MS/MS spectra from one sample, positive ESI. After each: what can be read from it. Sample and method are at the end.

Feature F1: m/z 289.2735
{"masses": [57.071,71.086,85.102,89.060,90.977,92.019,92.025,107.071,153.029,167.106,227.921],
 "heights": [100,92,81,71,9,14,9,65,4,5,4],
 "ion": ["C4H9+","C5H11+","C6H13+","","","","","C4H11O3+ (C13H26 lost)","","",""]}
Annotation: Likely formula C17H36O3 ([M+H]+, ion C17H37O3+). Elutes at 4.6 min.
Candidates for C17H36O3 [M+H]+, with the chance of each: 2-(2-tridecoxyethoxy)ethanol, CCCCCCCCCCCCCOCCOCCO 0.27; something else 0.73

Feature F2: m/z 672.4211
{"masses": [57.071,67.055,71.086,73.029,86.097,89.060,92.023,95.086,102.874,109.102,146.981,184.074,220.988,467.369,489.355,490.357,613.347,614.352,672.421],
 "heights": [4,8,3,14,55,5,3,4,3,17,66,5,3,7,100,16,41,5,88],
 "ion": ["","C5H7+","","C3H5O2+","C5H12N+","","","C7H11+","","C8H13+","C2H5NaO4P+","","","","C28H50NaO5+ (C5H14NO4P lost)","","","","C33H64NNaO9P+ precursor"]}
Annotation: Lipid PC 25:1;O (C33H64NO9P, [M+Na]+); chains and positions are not fixed. Elutes at 4.6 min.

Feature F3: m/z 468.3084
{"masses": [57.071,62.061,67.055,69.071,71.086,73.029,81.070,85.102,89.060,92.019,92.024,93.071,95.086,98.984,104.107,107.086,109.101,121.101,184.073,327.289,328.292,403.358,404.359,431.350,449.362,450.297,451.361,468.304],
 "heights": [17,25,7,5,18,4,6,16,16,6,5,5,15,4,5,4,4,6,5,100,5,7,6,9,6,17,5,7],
 "ion": ["C4H9+","C2H8NO+","C5H7+","C5H9+","C5H11+","","C6H9+","C6H13+","C4H9O2+","","","C7H9+","C7H11+","H4O4P+","","C8H11+","","C9H13+","","","","","","","","","","C22H47NO7P+ precursor"]}
Annotation: lysophosphatidylethanolamine; LPE 17:0; C22H46NO7P; [M+H]+. Elutes at 4.6 min.

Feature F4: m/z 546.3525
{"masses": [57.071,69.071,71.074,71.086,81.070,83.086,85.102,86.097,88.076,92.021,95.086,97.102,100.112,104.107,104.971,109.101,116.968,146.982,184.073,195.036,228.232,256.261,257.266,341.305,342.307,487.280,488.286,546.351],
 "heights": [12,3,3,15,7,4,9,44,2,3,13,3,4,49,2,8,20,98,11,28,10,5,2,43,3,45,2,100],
 "ion": ["C4H9+","","","C5H11+","C6H9+","","C6H13+","C5H12N+","","","C7H11+","","","C5H14NO+","","C8H13+","","C2H5NaO4P+","","","C14H30NO+","","","C21H41O3+","","C23H45NaO7P+ (C3H9N lost)","","C26H54NNaO7P+ precursor"]}
Annotation: Ion formula C26H54NNaO7P+; adduct and structure open. Elutes at 4.7 min.

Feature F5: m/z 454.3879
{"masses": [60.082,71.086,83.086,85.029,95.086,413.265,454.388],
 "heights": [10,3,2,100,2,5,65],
 "ion": ["C3H10N+","","","C4H5O2+","","","C27H52NO4+ precursor"]}
Annotation: Ion formula C27H52NO4+; adduct and structure open. Likely class: Fatty Acyls. Elutes at 5.0 min.

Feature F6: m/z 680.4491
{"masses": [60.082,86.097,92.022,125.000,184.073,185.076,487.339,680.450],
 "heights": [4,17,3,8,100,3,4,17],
 "ion": ["","C5H12N+","","C2H6O4P+","C5H15NO4P+","","C23H52O8P+ (C11H15NO2 lost)","C34H67NO10P+ precursor"]}
Annotation: Ion formula C34H67NO10P+; adduct and structure open. Elutes at 5.1 min.

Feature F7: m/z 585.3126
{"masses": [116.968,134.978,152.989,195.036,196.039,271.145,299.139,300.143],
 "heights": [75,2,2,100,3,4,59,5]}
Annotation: No confident match or formula. Elutes at 5.3 min.

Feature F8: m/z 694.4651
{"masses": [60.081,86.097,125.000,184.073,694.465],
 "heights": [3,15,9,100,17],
 "ion": ["","C5H12N+","C2H6O4P+","C5H15NO4P+","C35H69NO10P+ precursor"]}
Annotation: Lipid PC 27:1;O2 (C35H69NO10P, [M]+); chains and positions are not fixed. Elutes at 5.3 min.

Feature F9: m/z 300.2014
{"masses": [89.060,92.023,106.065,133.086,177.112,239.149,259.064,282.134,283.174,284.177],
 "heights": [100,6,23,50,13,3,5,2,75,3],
 "ion": ["C4H9O2+","","","C6H13O3+ (C6H17NO4 lost)","","","","","",""]}
Annotation: Ion formula C12H30NO7+; adduct and structure open. Elutes at 5.3 min.

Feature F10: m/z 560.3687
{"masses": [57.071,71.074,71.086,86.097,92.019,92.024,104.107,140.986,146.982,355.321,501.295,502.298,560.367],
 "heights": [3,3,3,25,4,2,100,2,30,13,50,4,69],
 "ion": ["C4H9+","","C5H11+","C5H12N+","","","C5H14NO+","","C2H5NaO4P+","C22H43O3+","C24H47NaO7P+ (C3H9N lost)","","C27H56NNaO7P+ precursor"]}
Annotation: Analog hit: LPC 20:0 | [M+Na]+ | delta -14.0157 | -CH2. Likely C27H56NO7P, observed as [M+Na]+. Probably one CH2 fewer (demethylated form or lower homolog); the site is not known. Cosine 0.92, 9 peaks. Elutes at 5.3 min.

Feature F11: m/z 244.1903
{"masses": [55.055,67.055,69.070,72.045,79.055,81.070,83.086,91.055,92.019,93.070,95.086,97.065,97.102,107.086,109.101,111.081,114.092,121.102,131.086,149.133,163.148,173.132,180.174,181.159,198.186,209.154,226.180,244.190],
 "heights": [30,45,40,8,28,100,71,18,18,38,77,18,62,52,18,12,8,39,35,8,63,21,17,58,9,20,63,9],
 "ion": ["C4H7+ (C9H19NO3 lost)","C5H7+ (C8H19NO3 lost)","C5H9+ (C8H17NO3 lost)","","C6H7+ (C7H19NO3 lost)","C6H9+ (C7H17NO3 lost)","C6H11+ (C7H15NO3 lost)","C7H7+ (C6H19NO3 lost)","","C7H9+ (C6H17NO3 lost)","C7H11+ (C6H15NO3 lost)","C6H9O+ (C7H17NO2 lost)","C7H13+ (C6H13NO3 lost)","C8H11+ (C5H15NO3 lost)","C8H13+ (C5H13NO3 lost)","C7H11O+ (C6H15NO2 lost)","C6H12NO+ (C7H14O2 lost)","C9H13+ (C4H13NO3 lost)","C10H11+ (C3H15NO3 lost)","C11H17+ (C2H9NO3 lost)","C12H19+ (CH7NO3 lost)","C13H17+ (H9NO3 lost)","C12H22N+ (CH2O2 + H2O lost)","C12H21O+ (CH5NO2 lost)","C12H24NO+ (CH2O2 lost)","C13H21O2+ (H2O + NH3 lost)","","C13H26NO3+ precursor"]}
Annotation: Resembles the [M+H]+ spectrum of Brassylic acid (O=C(O)CCCCCCCCCCCC(=O)O, m/z 245.1747); the precursor differs by +HN -O. Ion C13H26NO3+, neutral C13H25NO3. Reads as O replaced by NH (such as acid to amide). The link is tentative. Elutes at 5.4 min.

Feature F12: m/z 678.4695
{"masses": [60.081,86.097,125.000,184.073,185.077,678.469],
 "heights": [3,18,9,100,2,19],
 "ion": ["","C5H12N+","C2H6O4P+","C5H15NO4P+","","C35H69NO9P+ precursor"]}
Annotation: Ion formula C35H69NO9P+; adduct and structure open. Elutes at 5.7 min.

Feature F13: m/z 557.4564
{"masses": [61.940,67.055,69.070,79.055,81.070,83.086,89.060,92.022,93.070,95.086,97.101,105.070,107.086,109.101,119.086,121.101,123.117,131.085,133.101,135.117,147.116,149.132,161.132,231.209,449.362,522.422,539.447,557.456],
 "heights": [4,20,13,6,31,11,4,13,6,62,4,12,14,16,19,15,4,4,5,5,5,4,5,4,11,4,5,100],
 "ion": ["","C5H7+","C5H9+","C6H7+","C6H9+","C6H11+","","","C7H9+","C7H11+","C7H13+","C8H9+","C8H11+","C8H13+","C9H11+","C9H13+","C9H15+","C10H11+","C10H13+","C10H15+","C11H15+","C11H17+","C12H17+","","C28H49O4+ (C8H12 lost)","","C36H59O3+ (H2O lost)","C36H61O4+ precursor"]}
Annotation: Ion formula C36H61O4+; adduct and structure open. Elutes at 6.1 min.

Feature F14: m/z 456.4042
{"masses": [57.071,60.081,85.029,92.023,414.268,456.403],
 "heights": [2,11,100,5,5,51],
 "ion": ["","C3H10N+","C4H5O2+","","","C27H54NO4+ precursor"]}
Annotation: Ion formula C27H54NO4+; adduct and structure open. Elutes at 6.2 min.

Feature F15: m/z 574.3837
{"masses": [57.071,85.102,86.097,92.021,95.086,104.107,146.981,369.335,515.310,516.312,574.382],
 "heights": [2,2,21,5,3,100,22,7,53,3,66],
 "ion": ["C4H9+","C6H13+","C5H12N+","","C7H11+","C5H14NO+","C2H5NaO4P+","","C25H49NaO7P+ (C3H9N lost)","","C28H58NNaO7P+ precursor"]}
Annotation: C28H58NO7P, seen as [M+Na]+: LPC 20:0. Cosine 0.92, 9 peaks. Elutes at 6.4 min.

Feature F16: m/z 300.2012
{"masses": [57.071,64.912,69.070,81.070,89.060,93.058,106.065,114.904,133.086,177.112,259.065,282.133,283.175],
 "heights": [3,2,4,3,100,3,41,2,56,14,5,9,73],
 "ion": ["","","","","C4H9O2+","","","","C6H13O3+ (C6H17NO4 lost)","","","",""]}
Annotation: Ion formula C12H30NO7+; adduct and structure open. Elutes at 6.7 min.

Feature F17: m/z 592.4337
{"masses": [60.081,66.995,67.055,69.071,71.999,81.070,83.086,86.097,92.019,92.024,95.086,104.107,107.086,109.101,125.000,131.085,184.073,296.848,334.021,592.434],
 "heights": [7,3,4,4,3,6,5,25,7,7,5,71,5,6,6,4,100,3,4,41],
 "ion": ["C3H10N+","","C5H7+","","","C6H9+","C6H11+","C5H12N+","","","C7H11+","C5H14NO+","C8H11+","C8H13+","C2H6O4P+","","C5H15NO4P+","","","C31H63NO7P+ precursor"]}
Annotation: [M+H]+ of LPC 23:1, C31H62NO7P (rule-based lipid annotation). Elutes at 6.7 min.

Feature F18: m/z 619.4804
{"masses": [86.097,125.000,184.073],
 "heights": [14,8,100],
 "ion": ["C5H12N+","C2H6O4P+","C5H15NO4P+"]}
Annotation: Lipid: SM 28:1;O2 (C33H67N2O6P, [M+H]+). Sum composition; the individual chains are not resolved. Elutes at 6.8 min.

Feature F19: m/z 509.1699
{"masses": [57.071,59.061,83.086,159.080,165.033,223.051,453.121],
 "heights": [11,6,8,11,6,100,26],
 "ion": ["C4H9+","C2H7N2+","C6H11+","","","",""]}
Annotation: Precursor ion composition C23H22FN8O5+; no structure assigned. Elutes at 7.0 min.

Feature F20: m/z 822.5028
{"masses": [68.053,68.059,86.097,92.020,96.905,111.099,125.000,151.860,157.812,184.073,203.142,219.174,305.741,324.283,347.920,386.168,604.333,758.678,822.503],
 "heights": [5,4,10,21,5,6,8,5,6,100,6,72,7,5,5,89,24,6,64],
 "ion": ["","","C5H12N+","","","","C2H6O4P+","","","C5H15NO4P+","","C15H23O+","","","","","C37H49O5P+•","","C48H73NO8P+ precursor"]}
Annotation: Lipid: PC 40:12 (C48H72NO8P, [M+H]+). Sum composition; the individual chains are not resolved. Elutes at 7.5 min.

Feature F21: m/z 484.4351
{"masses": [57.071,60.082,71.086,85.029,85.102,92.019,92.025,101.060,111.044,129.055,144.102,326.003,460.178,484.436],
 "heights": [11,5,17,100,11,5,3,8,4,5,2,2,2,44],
 "ion": ["C4H9+","C3H10N+","C5H11+","C4H5O2+","C6H13+","","","C5H9O2+","","C6H9O3+","","","","C29H58NO4+ precursor"]}
Annotation: Ion formula C29H58NO4+; adduct and structure open. Elutes at 8.0 min.

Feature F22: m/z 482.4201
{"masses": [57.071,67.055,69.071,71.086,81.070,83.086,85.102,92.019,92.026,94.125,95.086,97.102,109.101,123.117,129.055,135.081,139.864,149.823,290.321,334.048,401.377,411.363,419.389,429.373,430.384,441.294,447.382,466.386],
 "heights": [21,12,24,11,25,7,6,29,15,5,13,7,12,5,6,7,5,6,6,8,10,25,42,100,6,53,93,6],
 "ion": ["C4H9+","C5H7+","C5H9+","C5H11+","C6H9+","C6H11+","C6H13+","","C6H4O+•","","C7H11+","C7H13+","C8H13+","C9H15+","C6H9O3+","C9H11O+","","","","","","C29H47O+ (H9NO3 lost)","C28H51O2+ (CH5NO2 lost)","C29H49O2+ (2 H2O + NH3 lost)","","","",""]}
Annotation: Likely formula C29H52O4 ([M+NH4]+, ion C29H56NO4+). Elutes at 8.4 min.

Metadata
Mass spectrometer: Q-Exactive MS
Study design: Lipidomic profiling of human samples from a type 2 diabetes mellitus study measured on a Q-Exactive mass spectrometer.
Run type: pooled QC
Study: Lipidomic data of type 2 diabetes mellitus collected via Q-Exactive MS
